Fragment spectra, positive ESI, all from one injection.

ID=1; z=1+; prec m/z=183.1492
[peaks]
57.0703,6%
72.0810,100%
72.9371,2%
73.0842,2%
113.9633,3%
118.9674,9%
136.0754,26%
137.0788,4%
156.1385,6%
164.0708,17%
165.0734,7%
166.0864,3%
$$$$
The ion is C10H19N2O+. Confidence 0.98. Elutes at 3.3 min.
Annotated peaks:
- 156.1385 = C9H18NO+ (loss of HCN)
- 72.0810 = C4H10N+
- 57.0703 = C4H9+

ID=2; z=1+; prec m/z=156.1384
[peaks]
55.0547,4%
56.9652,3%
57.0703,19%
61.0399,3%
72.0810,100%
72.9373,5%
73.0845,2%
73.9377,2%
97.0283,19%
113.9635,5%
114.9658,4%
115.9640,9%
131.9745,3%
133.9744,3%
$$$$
The ion is C9H18NO+. Confidence 1.00. Elutes at 3.3 min.
Annotated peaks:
- 72.0810 = C4H10N+ (loss of C5H8O)
- 57.0703 = C4H9+ (loss of C5H9NO)

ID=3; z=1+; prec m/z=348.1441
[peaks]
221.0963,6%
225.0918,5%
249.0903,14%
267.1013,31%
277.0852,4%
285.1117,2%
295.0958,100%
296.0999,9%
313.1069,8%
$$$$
The ion is C18H22NO6+. Confidence 0.99. Elutes at 3.4 min.
Annotated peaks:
- 313.1069 = C18H17O5+ (loss of H2O + NH3)
- 295.0958 = C18H15O4+ (loss of 2 H2O + NH3)
- 277.0852 = C18H13O3+ (loss of H9NO3)
- 267.1013 = C17H15O3+ (loss of CH7NO3)
- 249.0903 = C17H13O2+ (loss of CH9NO4)
- 225.0918 = C15H13O2+
- 221.0963 = C16H13O+

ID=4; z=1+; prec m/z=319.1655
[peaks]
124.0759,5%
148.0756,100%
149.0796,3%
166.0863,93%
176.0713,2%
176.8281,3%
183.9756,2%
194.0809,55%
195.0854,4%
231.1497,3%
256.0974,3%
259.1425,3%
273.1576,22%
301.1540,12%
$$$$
Ion C17H23N2O4+, likely [M+H]+ of C17H22N2O4; structure open. Confidence 0.95. Elutes at 3.5 min.
Annotated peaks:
- 301.1540 = C17H21N2O3+ (loss of H2O)
- 194.0809 = C10H12NO3+
- 166.0863 = C9H12NO2+
- 148.0756 = C9H10NO+
- 124.0759 = C7H10NO+

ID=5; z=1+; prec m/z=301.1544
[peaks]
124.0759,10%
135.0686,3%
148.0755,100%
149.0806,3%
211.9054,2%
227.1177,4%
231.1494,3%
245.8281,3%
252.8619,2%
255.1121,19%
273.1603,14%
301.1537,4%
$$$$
The ion is C17H21N2O3+. Confidence 1.00. Elutes at 3.5 min.
Annotated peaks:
- 301.1537 = C17H21N2O3+ precursor
- 273.1603 = C16H21N2O2+ (loss of CO)
- 255.1121 = C15H15N2O2+ (loss of C2H6O)
- 148.0755 = C9H10NO+
- 124.0759 = C7H10NO+

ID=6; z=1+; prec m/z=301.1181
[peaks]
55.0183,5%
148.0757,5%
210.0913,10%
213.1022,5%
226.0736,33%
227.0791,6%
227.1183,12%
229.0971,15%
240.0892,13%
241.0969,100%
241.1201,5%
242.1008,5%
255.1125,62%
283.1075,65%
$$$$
Ion C16H17N2O4+, likely [M+H]+ of C16H16N2O4; structure open. Confidence 0.91. Elutes at 3.5 min.
Annotated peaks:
- 283.1075 = C16H15N2O3+ (loss of H2O)
- 255.1125 = C15H15N2O2+ (loss of CH2O2)
- 241.0969 = C14H13N2O2+ (loss of C2H4O2)
- 240.0892 = C14H12N2O2+•
- 229.0971 = C13H13N2O2+ (loss of C3H4O2)
- 227.1183 = C14H15N2O+ (loss of C2H2O3)
- 226.0736 = C13H10N2O2+•
- 213.1022 = C13H13N2O+ (loss of C3H4O3)
- 210.0913 = C14H12NO+ (loss of C2H5NO3)
- 148.0757 = C9H10NO+
- 55.0183 = C3H3O+
Chance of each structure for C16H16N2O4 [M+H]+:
- C=CC1=C(C)C(=CC2=NC(=O)C(CCC(=O)O)=C2C)NC1=O 0.16
- something else 0.84

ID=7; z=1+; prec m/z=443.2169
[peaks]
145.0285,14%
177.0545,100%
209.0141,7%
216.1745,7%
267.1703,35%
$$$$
The ion is C24H31N2O6+. Confidence 0.97. Elutes at 3.6 min.
Annotated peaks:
- 267.1703 = C14H23N2O3+
- 216.1745 = C15H22N+
- 177.0545 = C10H9O3+
- 145.0285 = C9H5O2+

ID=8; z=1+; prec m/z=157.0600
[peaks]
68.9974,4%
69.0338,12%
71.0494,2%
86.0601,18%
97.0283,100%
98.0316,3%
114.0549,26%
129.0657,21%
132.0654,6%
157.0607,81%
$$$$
The ion is C6H9N2O3+. Likely class: Diazines. Possibly formed in the source. Confidence 1.00. Elutes at 3.9 min.
Annotated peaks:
- 157.0607 = C6H9N2O3+ precursor
- 129.0657 = C5H9N2O2+ (loss of CO)
- 114.0549 = C5H8NO2+ (loss of HNCO)
- 97.0283 = C5H5O2+ (loss of CH4N2O)
- 86.0601 = C4H8NO+ (loss of C2HNO2)
- 69.0338 = C4H5O+ (loss of C2H4N2O2)
- 68.9974 = C3HO2+ (loss of C3H8N2O)

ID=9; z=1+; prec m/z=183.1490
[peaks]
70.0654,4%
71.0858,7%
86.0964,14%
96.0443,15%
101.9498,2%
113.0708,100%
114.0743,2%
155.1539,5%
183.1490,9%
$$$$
The ion is C10H19N2O+. Confidence 1.00. Elutes at 4.0 min.
Annotated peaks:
- 183.1490 = C10H19N2O+ precursor
- 155.1539 = C9H19N2+ (loss of CO)
- 113.0708 = C5H9N2O+ (loss of C5H10)
- 96.0443 = C5H6NO+ (loss of C5H13N)
- 86.0964 = C5H12N+ (loss of C5H7NO)
- 71.0858 = C5H11+
- 70.0654 = C4H8N+

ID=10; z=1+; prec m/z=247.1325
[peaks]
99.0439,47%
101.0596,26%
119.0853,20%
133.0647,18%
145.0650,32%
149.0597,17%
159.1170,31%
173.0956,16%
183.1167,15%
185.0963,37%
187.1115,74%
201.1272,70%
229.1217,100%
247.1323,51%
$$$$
The ion is C15H19O3+. Confidence 1.00. Elutes at 4.0 min.
Annotated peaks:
- 247.1323 = C15H19O3+ precursor
- 229.1217 = C15H17O2+ (loss of H2O)
- 201.1272 = C14H17O+ (loss of CH2O2)
- 187.1115 = C13H15O+ (loss of C2H4O2)
- 185.0963 = C13H13O+ (loss of C2H6O2)
- 183.1167 = C14H15+ (loss of CH2O2 + H2O)
- 173.0956 = C12H13O+ (loss of C3H6O2)
- 159.1170 = C12H15+ (loss of C3H4O3)
- 149.0597 = C9H9O2+ (loss of C6H10O)
- 145.0650 = C10H9O+
- 133.0647 = C9H9O+
- 119.0853 = C9H11+
- 101.0596 = C5H9O2+
- 99.0439 = C5H7O2+

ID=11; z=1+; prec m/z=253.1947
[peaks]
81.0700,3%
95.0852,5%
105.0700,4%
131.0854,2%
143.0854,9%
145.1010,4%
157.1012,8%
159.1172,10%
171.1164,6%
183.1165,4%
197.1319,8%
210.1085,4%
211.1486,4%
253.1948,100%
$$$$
The ion is C19H25+. Confidence 1.00. Elutes at 4.0 min.
Annotated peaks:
- 253.1948 = C19H25+ precursor
- 211.1486 = C16H19+ (loss of C3H6)
- 197.1319 = C15H17+ (loss of C4H8)
- 183.1165 = C14H15+ (loss of C5H10)
- 171.1164 = C13H15+ (loss of C6H10)
- 159.1172 = C12H15+ (loss of C7H10)
- 157.1012 = C12H13+ (loss of C7H12)
- 145.1010 = C11H13+
- 143.0854 = C11H11+
- 131.0854 = C10H11+
- 105.0700 = C8H9+
- 95.0852 = C7H11+
- 81.0700 = C6H9+
Chance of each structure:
- Dehydroepiandrosterone, CC12CCC3C(CC=C4CC(O)CCC43C)C1CCC2=O as [M+H-2H2O]+ 0.23
- Cc1ccc2c(c1)C(O)CC1C2CCC2(C)CCCC12 as [M+H-H2O]+ 0.03
- something else 0.74

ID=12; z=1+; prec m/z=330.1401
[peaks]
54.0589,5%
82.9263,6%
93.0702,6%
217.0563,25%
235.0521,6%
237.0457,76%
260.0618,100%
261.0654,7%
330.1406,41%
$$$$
Ion C12H20N5O6+, likely [2M+NH4]+ of C6H8N2O3; structure open. This ion alone may not settle the call. Confidence 0.91. Elutes at 4.1 min.
Annotated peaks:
- 330.1406 = C12H20N5O6+ precursor
- 260.0618 = C7H10N5O6+ (loss of C5H10)
- 217.0563 = C6H9N4O5+
- 93.0702 = C7H9+

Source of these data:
Sample origin: Rattus
Instrument: Q Exactive
Preparation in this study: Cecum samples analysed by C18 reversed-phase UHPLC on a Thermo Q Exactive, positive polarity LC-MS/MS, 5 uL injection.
Material: cecum
Method: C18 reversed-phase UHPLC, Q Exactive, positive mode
Data set: SEED - Rat Cecum
